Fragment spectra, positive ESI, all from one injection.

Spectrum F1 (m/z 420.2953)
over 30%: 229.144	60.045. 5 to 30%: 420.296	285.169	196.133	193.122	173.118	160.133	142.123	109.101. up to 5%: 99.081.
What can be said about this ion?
Best formula C21H41NO7 as [M+H]+; not identified further. tR 3.6 min.
Annotated peaks: 420.296 = C21H42NO7+ (precursor) | 229.144 = C12H21O4+ (C9H21NO3 lost) | 196.133 = C11H18NO2+ | 193.122 = C12H17O2+ | 173.118 = C9H17O3+ | 160.133 = C8H18NO2+ | 142.123 = C8H16NO+ | 109.101 = C8H13+ | 99.081 = C6H11O+ | 60.045 = C2H6NO+

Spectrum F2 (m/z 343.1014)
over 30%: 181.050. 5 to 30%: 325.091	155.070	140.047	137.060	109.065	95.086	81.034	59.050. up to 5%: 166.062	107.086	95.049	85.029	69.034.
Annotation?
Ion formula C15H19O9+; adduct and structure open. Confidence 0.93. tR 3.7 min.
Annotated peaks: 325.091 = C15H17O8+ (H2O lost) | 181.050 = C9H9O4+ (C6H10O5 lost) | 155.070 = C8H11O3+ (C7H8O6 lost) | 137.060 = C8H9O2+ | 109.065 = C7H9O+ | 107.086 = C8H11+ | 95.086 = C7H11+ | 95.049 = C6H7O+ | 85.029 = C4H5O2+ | 81.034 = C5H5O+ | 69.034 = C4H5O+ | 59.050 = C3H7O+

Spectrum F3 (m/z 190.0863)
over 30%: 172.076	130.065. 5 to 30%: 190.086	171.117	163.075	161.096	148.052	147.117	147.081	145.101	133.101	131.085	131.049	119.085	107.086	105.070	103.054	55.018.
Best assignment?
Ion formula C11H12NO2+; adduct and structure open. Confidence 1.00. tR 3.8 min.
Annotated peaks: 190.086 = C11H12NO2+ (precursor) | 172.076 = C11H10NO+ (H2O lost) | 163.075 = C10H11O2+ (HCN lost) | 147.081 = C10H11O+ (HNCO lost) | 131.085 = C10H11+ (CHNO2 lost) | 131.049 = C9H7O+ (C2H5NO lost) | 130.065 = C9H8N+ (C2H4O2 lost) | 119.085 = C9H11+ (C2HNO2 lost) | 107.086 = C8H11+ (C3HNO2 lost) | 105.070 = C8H9+ (C3H3NO2 lost) | 103.054 = C8H7+ (C3H5NO2 lost) | 55.018 = C3H3O+ (C8H9NO lost)

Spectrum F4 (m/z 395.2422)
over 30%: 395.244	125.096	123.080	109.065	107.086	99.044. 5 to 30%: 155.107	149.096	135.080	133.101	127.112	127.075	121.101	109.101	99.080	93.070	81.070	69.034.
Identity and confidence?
Ion formula probably C22H35O6+. Confidence 0.67. tR 3.8 min.
Annotated peaks: 395.244 = C22H35O6+ (precursor) | 155.107 = C9H15O2+ | 149.096 = C10H13O+ | 127.112 = C8H15O+ | 127.075 = C7H11O2+ | 109.101 = C8H13+ | 109.065 = C7H9O+ | 107.086 = C8H11+ | 99.080 = C6H11O+ | 99.044 = C5H7O2+ | 93.070 = C7H9+ | 81.070 = C6H9+ | 69.034 = C4H5O+

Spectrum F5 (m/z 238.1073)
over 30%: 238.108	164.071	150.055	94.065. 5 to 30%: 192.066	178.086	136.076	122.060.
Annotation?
Ion formula C12H16NO4+; adduct and structure open. Confidence 1.00. tR 3.8 min.
Annotated peaks: 238.108 = C12H16NO4+ (precursor) | 192.066 = C10H10NO3+ (C2H6O lost) | 178.086 = C10H12NO2+ (C2H4O2 lost) | 164.071 = C9H10NO2+ (C3H6O2 lost) | 150.055 = C8H8NO2+ (C4H8O2 lost) | 136.076 = C8H10NO+ (C4H6O3 lost) | 122.060 = C7H8NO+ (C5H8O3 lost) | 94.065 = C6H8N+ (C6H8O4 lost)

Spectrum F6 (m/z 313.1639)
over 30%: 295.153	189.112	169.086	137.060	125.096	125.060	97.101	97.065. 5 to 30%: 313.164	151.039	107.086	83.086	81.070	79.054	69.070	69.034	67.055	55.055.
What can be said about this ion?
Ion formula C16H25O6+; adduct and structure open. Confidence 0.98. tR 3.8 min.
Annotated peaks: 313.164 = C16H25O6+ (precursor) | 295.153 = C16H23O5+ (H2O lost) | 189.112 = C9H17O4+ (C7H8O2 lost) | 169.086 = C9H13O3+ (C7H12O3 lost) | 151.039 = C8H7O3+ (C8H18O3 lost) | 137.060 = C8H9O2+ (C8H16O4 lost) | 125.060 = C7H9O2+ (C9H16O4 lost) | 107.086 = C8H11+ | 97.101 = C7H13+ | 97.065 = C6H9O+ | 83.086 = C6H11+ | 81.070 = C6H9+ | 79.054 = C6H7+ | 69.070 = C5H9+ | 69.034 = C4H5O+ | 67.055 = C5H7+ | 55.055 = C4H7+

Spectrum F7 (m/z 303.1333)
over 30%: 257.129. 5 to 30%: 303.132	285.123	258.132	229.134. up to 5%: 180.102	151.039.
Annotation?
Likely formula C16H18N2O4 ([M+H]+, ion C16H19N2O4+). Confidence 0.90. tR 3.8 min.
Chance of each structure for C16H18N2O4 [M+H]+: C=CC1=C(C)C(=CC2=C(C)C(CCC(=O)O)C(=O)N2)NC1=O (10%) | CCC1=C(C)C(=O)NC1=CC1=NC(=O)C(CCC(=O)O)=C1C (in silico) (7%) | not listed (83%)
Annotated peaks: 303.132 = C16H19N2O4+ (precursor) | 285.123 = C16H17N2O3+ (H2O lost) | 257.129 = C15H17N2O2+ (CH2O2 lost) | 229.134 = C14H17N2O+ (C2H2O3 lost) | 180.102 = C10H14NO2+ (C6H5NO2 lost) | 151.039 = C8H7O3+ (C8H12N2O lost)

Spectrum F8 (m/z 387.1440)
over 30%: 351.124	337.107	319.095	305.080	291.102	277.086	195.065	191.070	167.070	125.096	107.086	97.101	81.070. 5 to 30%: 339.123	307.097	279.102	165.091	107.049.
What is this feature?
Ion formula C21H23O7+; adduct and structure open. Confidence 1.00. tR 3.9 min.
Annotated peaks: 339.123 = C20H19O5+ (CH4O2 lost) | 337.107 = C20H17O5+ (CH6O2 lost) | 319.095 = C20H15O4+ (CH8O3 lost) | 307.097 = C19H15O4+ (C2H8O3 lost) | 305.080 = C19H13O4+ (C2H10O3 lost) | 291.102 = C19H15O3+ (C2H8O4 lost) | 279.102 = C18H15O3+ (C3H8O4 lost) | 277.086 = C18H13O3+ (C3H10O4 lost) | 195.065 = C10H11O4+ (C11H12O3 lost) | 191.070 = C11H11O3+ (C10H12O4 lost) | 167.070 = C9H11O3+ | 165.091 = C10H13O2+ | 107.086 = C8H11+ | 107.049 = C7H7O+ | 97.101 = C7H13+ | 81.070 = C6H9+

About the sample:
Organism: Homo sapiens
Instrument: Q Exactive
Sample: treatment: sleep restriction/sleep loss; time: visit 2; method: C18 reverse phase, positive mode, Q Exactive; extract: ethanol-water (9:1); material: stool
Data set: ONR Primary - Stool
Keywords: metabolomics, GNPS, Humans, Sleep
